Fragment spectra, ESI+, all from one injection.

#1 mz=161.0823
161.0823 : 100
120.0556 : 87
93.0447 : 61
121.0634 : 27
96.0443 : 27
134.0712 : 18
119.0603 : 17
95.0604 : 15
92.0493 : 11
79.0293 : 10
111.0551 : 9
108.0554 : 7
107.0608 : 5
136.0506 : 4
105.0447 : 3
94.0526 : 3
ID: The ion is C8H9N4+. (p = 1.00). Retention 0.1 min.
Peaks:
- 79.0293 C4H3N2+ (C4H6N2 lost)
- 92.0493 C6H6N+ (C2H3N3 lost)
- 93.0447 C5H5N2+ (C3H4N2 lost)
- 95.0604 C5H7N2+ (C3H2N2 lost)
- 107.0608 C6H7N2+ (C2H2N2 lost)
- 108.0554 C5H6N3+ (C3H3N lost)
- 119.0603 C7H7N2+ (CH2N2 lost)
- 120.0556 C6H6N3+ (C2H3N lost)
- 121.0634 C6H7N3+•
- 134.0712 C7H8N3+ (HCN lost)
- 161.0823 C8H9N4+ precursor

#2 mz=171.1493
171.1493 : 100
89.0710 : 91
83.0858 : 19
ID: Ion C9H19N2O+, likely [M+H]+ of C9H18N2O; structure open. (p = 0.93). Retention 0.1 min.
Peaks:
- 83.0858 C6H11+ (C3H8N2O lost)
- 89.0710 C3H9N2O+ (C6H10 lost)
- 171.1493 C9H19N2O+ precursor

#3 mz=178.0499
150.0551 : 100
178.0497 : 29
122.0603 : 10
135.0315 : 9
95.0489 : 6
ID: Ion C9H8NO3+, likely [M+H]+ of C9H7NO3; structure open. (p = 0.81). Retention 0.4 min.
Peaks:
- 95.0489 C6H7O+ (C3HNO2 lost)
- 122.0603 C7H8NO+ (C2O2 lost)
- 150.0551 C8H8NO2+ (CO lost)
- 178.0497 C9H8NO3+ precursor
Possible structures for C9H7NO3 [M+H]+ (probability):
- 5-Methoxyisatin, COc1ccc2c(c1)C(=O)C(=O)N2 18%
- other 82%

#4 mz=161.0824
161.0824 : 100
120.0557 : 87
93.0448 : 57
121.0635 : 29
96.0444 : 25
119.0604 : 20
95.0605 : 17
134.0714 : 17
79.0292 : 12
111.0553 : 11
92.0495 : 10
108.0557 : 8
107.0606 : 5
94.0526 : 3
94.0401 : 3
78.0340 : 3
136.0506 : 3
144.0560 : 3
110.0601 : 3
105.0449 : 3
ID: The ion is C8H9N4+. (p = 1.00). Retention 0.5 min.
Peaks:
- 79.0292 C4H3N2+ (C4H6N2 lost)
- 92.0495 C6H6N+ (C2H3N3 lost)
- 93.0448 C5H5N2+ (C3H4N2 lost)
- 95.0605 C5H7N2+ (C3H2N2 lost)
- 107.0606 C6H7N2+ (C2H2N2 lost)
- 108.0557 C5H6N3+ (C3H3N lost)
- 119.0604 C7H7N2+ (CH2N2 lost)
- 120.0557 C6H6N3+ (C2H3N lost)
- 121.0635 C6H7N3+•
- 134.0714 C7H8N3+ (HCN lost)
- 161.0824 C8H9N4+ precursor

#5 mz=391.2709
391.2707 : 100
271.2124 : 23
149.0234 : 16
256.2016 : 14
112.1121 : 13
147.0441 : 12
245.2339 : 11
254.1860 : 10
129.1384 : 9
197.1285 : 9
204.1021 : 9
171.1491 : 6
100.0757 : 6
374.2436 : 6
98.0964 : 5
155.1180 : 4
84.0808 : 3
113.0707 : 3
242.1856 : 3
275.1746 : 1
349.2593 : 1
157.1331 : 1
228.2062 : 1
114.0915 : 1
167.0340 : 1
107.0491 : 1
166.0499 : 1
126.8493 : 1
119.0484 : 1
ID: Ion C21H35N4O3+, likely [M+H]+ of C21H34N4O3; structure open. (p = 0.72). Retention 0.5 min.
Peaks:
- 84.0808 C5H10N+
- 98.0964 C6H12N+
- 100.0757 C5H10NO+
- 107.0491 C7H7O+
- 112.1121 C7H14N+
- 113.0707 C5H9N2O+
- 114.0915 C6H12NO+
- 129.1384 C7H17N2+
- 147.0441 C9H7O2+
- 149.0234 C8H5O3+
- 155.1180 C8H15N2O+
- 157.1331 C8H17N2O+
- 171.1491 C9H19N2O+
- 197.1285 C10H17N2O2+ (C11H18N2O lost)
- 204.1021 C12H14NO2+ (C9H21N3O lost)
- 228.2062 C12H26N3O+ (C9H9NO2 lost)
- 242.1856 C12H24N3O2+ (C9H11NO lost)
- 245.2339 C12H29N4O+ (C9H6O2 lost)
- 254.1860 C13H24N3O2+ (C8H11NO lost)
- 256.2016 C13H26N3O2+ (C8H9NO lost)
- 271.2124 C13H27N4O2+ (C8H8O lost)
- 275.1746 C16H23N2O2+ (C5H12N2O lost)
- 349.2593 C19H33N4O2+ (C2H2O lost)
- 374.2436 C21H32N3O3+ (NH3 lost)
- 391.2707 C21H35N4O3+ precursor

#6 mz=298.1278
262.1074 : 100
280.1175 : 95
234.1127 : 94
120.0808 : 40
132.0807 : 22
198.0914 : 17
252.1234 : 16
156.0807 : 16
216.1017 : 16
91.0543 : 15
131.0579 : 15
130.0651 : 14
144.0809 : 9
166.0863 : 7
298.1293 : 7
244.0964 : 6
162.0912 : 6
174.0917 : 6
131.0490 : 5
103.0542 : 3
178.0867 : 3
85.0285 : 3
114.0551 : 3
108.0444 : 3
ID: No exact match. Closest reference: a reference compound, O=CC(NC(Cc1ccccc1)C(=O)O)C(O)C(O)C(O)CO ([M+H]+ 328.1391), shifted by -30.0106 (-CH2O). So [M+H]+ of C14H19NO6. The formula is firmer than the structure. Retention 0.6 min.
Peaks:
- 85.0285 C4H5O2+
- 91.0543 C7H7+
- 103.0542 C8H7+ (C6H13NO6 lost)
- 114.0551 C5H8NO2+ (C9H12O4 lost)
- 120.0808 C8H10N+ (C6H10O6 lost)
- 130.0651 C9H8N+ (C5H12O6 lost)
- 131.0490 C9H7O+ (C5H13NO5 lost)
- 132.0807 C9H10N+ (C5H10O6 lost)
- 144.0809 C10H10N+ (C4H10O6 lost)
- 156.0807 C11H10N+ (C3H10O6 lost)
- 162.0912 C10H12NO+ (C4H8O5 lost)
- 166.0863 C9H12NO2+ (C5H8O4 lost)
- 174.0917 C11H12NO+ (C3H8O5 lost)
- 178.0867 C10H12NO2+ (C4H8O4 lost)
- 198.0914 C13H12NO+ (CH8O5 lost)
- 216.1017 C13H14NO2+ (CH6O4 lost)
- 234.1127 C13H16NO3+ (CH2O2 + H2O lost)
- 244.0964 C14H14NO3+ (3 H2O lost)
- 252.1234 C13H18NO4+ (CH2O2 lost)
- 262.1074 C14H16NO4+ (2 H2O lost)
- 280.1175 C14H18NO5+ (H2O lost)
- 298.1293 C14H20NO6+ precursor

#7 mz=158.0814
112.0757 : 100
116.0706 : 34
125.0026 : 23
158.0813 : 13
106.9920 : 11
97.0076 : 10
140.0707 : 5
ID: Ion C7H12NO3+, likely [M+H]+ of C7H11NO3; structure open. (p = 0.92). Retention 0.6 min.
Peaks:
- 112.0757 C6H10NO+ (CH2O2 lost)
- 116.0706 C5H10NO2+ (C2H2O lost)
- 140.0707 C7H10NO2+ (H2O lost)
- 158.0813 C7H12NO3+ precursor
Possible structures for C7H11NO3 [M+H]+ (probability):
- N-acetylproline, CC(=O)N1CCCC1C(=O)O 34%
- other 66%

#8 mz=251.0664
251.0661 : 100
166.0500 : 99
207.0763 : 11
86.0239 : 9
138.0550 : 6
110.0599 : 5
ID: Ion C11H11N2O5+; neutral C11H10N2O5, RDBE 8; structure open. Retention 0.6 min.
Peaks:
- 86.0239 C3H4NO2+ (C8H7NO3 lost)
- 110.0599 C6H8NO+ (C5H3NO4 lost)
- 138.0550 C7H8NO2+ (C4H3NO3 lost)
- 166.0500 C8H8NO3+ (C3H3NO2 lost)
- 207.0763 C10H11N2O3+ (CO2 lost)
- 251.0661 C11H11N2O5+ precursor

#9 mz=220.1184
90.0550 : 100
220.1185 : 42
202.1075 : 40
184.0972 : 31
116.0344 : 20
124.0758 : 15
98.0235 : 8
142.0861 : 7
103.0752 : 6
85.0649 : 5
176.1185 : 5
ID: Putatively pantothenic acid (C9H17NO5, [M+H]+): CC(C)(CO)C(O)C(=O)NCCC(=O)O. Retention 0.6 min.
Peaks:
- 85.0649 C5H9O+ (C4H9NO4 lost)
- 90.0550 C3H8NO2+ (C6H10O3 lost)
- 98.0235 C4H4NO2+ (C5H14O3 lost)
- 103.0752 C5H11O2+ (C4H7NO3 lost)
- 116.0344 C4H6NO3+ (C5H12O2 lost)
- 124.0758 C7H10NO+ (C2H8O4 lost)
- 142.0861 C7H12NO2+ (C2H6O3 lost)
- 184.0972 C9H14NO3+ (2 H2O lost)
- 202.1075 C9H16NO4+ (H2O lost)
- 220.1185 C9H18NO5+ precursor

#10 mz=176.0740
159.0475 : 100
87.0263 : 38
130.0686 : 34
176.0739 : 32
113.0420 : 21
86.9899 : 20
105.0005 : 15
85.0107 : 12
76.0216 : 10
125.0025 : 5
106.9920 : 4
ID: Ion C7H14NO2S+, likely [M+H]+ of C7H13NO2S; structure open. (p = 0.98). Retention 0.9 min.
Peaks:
- 76.0216 C2H6NS+ (C5H8O2 lost)
- 85.0107 C4H5S+ (C3H9NO2 lost)
- 86.9899 C3H3OS+ (C4H11NO lost)
- 87.0263 C4H7S+ (C3H7NO2 lost)
- 105.0005 C3H5O2S+ (C4H9N lost)
- 113.0420 C6H9S+ (CH5NO2 lost)
- 130.0686 C6H12NS+ (CH2O2 lost)
- 159.0475 C7H11O2S+ (NH3 lost)
- 176.0739 C7H14NO2S+ precursor
Possible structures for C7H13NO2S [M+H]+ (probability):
- 2-propyl-1,3-thiazolidine-4-carboxylic acid, CCCC1NC(C(=O)O)CS1 23%
- 2-propan-2-yl-1,3-thiazolidine-4-carboxylic acid, CC(C)C1NC(C(=O)O)CS1 7%
- 5,6-dimethylthiomorpholine-3-carboxylic acid, CC1NC(C(=O)O)CSC1C 5%
- other 65%

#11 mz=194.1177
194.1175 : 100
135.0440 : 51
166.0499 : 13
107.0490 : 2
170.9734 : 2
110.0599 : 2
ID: The ion is C11H16NO2+. (p = 0.99). Retention 1.1 min.
Peaks:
- 107.0490 C7H7O+ (C4H9NO lost)
- 135.0440 C8H7O2+ (C3H9N lost)
- 194.1175 C11H16NO2+ precursor

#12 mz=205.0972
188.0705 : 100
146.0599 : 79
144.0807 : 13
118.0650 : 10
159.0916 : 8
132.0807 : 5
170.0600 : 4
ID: C11H12N2O2, seen as [M+H]+. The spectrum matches Tryptophan, NC(Cc1c[nH]c2ccccc12)C(=O)O (MSI level 2). Alternative with the same formula: O=C(O)CNCc1c[nH]c2ccccc12. Retention 1.3 min.
Peaks:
- 118.0650 C8H8N+ (C3H5NO2 lost)
- 132.0807 C9H10N+ (C2H3NO2 lost)
- 144.0807 C10H10N+ (CH3NO2 lost)
- 146.0599 C9H8NO+ (C2H5NO lost)
- 159.0916 C10H11N2+ (CH2O2 lost)
- 170.0600 C11H8NO+ (H2O + NH3 lost)
- 188.0705 C11H10NO2+ (NH3 lost)

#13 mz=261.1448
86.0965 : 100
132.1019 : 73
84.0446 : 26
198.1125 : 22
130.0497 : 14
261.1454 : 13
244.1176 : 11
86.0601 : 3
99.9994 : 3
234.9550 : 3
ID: gamma-Glutamylleucine, C11H20N2O5, [M+H]+, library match (level 2). SMILES CC(C)CC(N=C(O)CCC(N)C(=O)O)C(=O)O Regioisomers cannot be ruled out by MS2. Retention 1.4 min.
Peaks:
- 84.0446 C4H6NO+ (C7H15NO4 lost)
- 86.0601 C4H8NO+ (C7H13NO4 lost)
- 86.0965 C5H12N+ (C6H9NO5 lost)
- 130.0497 C5H8NO3+ (C6H13NO2 lost)
- 132.1019 C6H14NO2+ (C5H7NO3 lost)
- 198.1125 C10H16NO3+ (CH5NO2 lost)
- 244.1176 C11H18NO5+ (NH3 lost)
- 261.1454 C11H21N2O5+ precursor

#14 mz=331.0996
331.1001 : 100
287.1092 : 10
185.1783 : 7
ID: Ion C12H20NaO9+, likely [M+Na]+ of C12H20O9; structure open. This ion alone may not settle the call. (p = 0.92). Retention 1.4 min.
Peaks:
- 287.1092 C11H20NaO7+ (CO2 lost)
- 331.1001 C12H20NaO9+ precursor

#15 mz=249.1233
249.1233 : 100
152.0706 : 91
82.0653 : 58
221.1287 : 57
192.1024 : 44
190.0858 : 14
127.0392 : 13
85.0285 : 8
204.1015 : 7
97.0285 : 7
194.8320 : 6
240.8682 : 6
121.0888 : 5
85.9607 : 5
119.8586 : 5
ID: Ion C13H17N2O3+, likely [M+H]+ of C13H16N2O3; structure open. (p = 0.75). Retention 1.4 min.
Peaks:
- 82.0653 C5H8N+ (C8H9NO3 lost)
- 85.0285 C4H5O2+ (C9H12N2O lost)
- 97.0285 C5H5O2+ (C8H12N2O lost)
- 127.0392 C6H7O3+ (C7H10N2 lost)
- 152.0706 C8H10NO2+ (C5H7NO lost)
- 190.0858 C11H12NO2+ (C2H5NO lost)
- 192.1024 C11H14NO2+ (C2H3NO lost)
- 204.1015 C12H14NO2+ (CH3NO lost)
- 221.1287 C12H17N2O2+ (CO lost)
- 249.1233 C13H17N2O3+ precursor

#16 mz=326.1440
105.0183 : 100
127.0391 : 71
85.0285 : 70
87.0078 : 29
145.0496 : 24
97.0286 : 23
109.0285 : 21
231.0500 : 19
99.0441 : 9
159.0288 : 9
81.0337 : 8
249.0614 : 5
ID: Ion C12H24NO9+, likely [M+NH4]+ of C12H20O9; structure open. (p = 0.99). Retention 1.4 min.
Peaks:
- 81.0337 C5H5O+
- 85.0285 C4H5O2+
- 87.0078 C3H3O3+
- 97.0286 C5H5O2+
- 99.0441 C5H7O2+
- 105.0183 C3H5O4+
- 109.0285 C6H5O2+
- 127.0391 C6H7O3+ (C6H17NO6 lost)
- 145.0496 C6H9O4+ (C6H15NO5 lost)
- 159.0288 C6H7O5+ (C6H17NO4 lost)
- 231.0500 C9H11O7+ (C3H13NO2 lost)
- 249.0614 C9H13O8+ (C3H11NO lost)
Possible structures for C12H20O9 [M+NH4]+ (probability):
- CC(C)OC1OC(COC(=O)CC(=O)O)C(O)C(O)C1O (in silico) 15%
- CCCOC1OC(COC(=O)CC(=O)O)C(O)C(O)C1O (in silico) 7%
- other 78%

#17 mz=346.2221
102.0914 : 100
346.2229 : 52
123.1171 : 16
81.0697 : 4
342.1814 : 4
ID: Ion C17H32NO6+, likely [M+H]+ of C17H31NO6; structure open. (p = 0.98). Retention 1.5 min.
Peaks:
- 102.0914 C5H12NO+
- 123.1171 C9H15+
- 346.2229 C17H32NO6+ precursor
Possible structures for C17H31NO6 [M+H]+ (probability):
- CC1(C)CC(OC(=O)CCC(=O)OCCO)CC(C)(C)N1CCO (in silico) 16%
- CC1(C)CC(OCCOC(=O)CCC(=O)O)CC(C)(C)N1CCO (in silico) 5%
- other 79%

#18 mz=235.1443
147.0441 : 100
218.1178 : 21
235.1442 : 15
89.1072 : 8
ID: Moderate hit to Coumaroyl putrescin, NCCCCNC(=O)C=Cc1ccc(O)cc1; C13H18N2O2 as [M+H]+. The formula is firmer than the structure. Retention 1.5 min.
Peaks:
- 89.1072 C4H13N2+ (C9H6O2 lost)
- 147.0441 C9H7O2+ (C4H12N2 lost)
- 218.1178 C13H16NO2+ (NH3 lost)
- 235.1442 C13H19N2O2+ precursor

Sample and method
Organism: Zea mays, Bacillus subtilis
Mass spectrometer: Q-Exactive
Preparation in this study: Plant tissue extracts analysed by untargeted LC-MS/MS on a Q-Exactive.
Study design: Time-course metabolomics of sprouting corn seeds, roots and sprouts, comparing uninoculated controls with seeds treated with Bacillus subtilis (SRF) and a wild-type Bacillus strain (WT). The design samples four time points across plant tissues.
Time: time point T2
Material: root
Project: Corn Time Laps II
Accession: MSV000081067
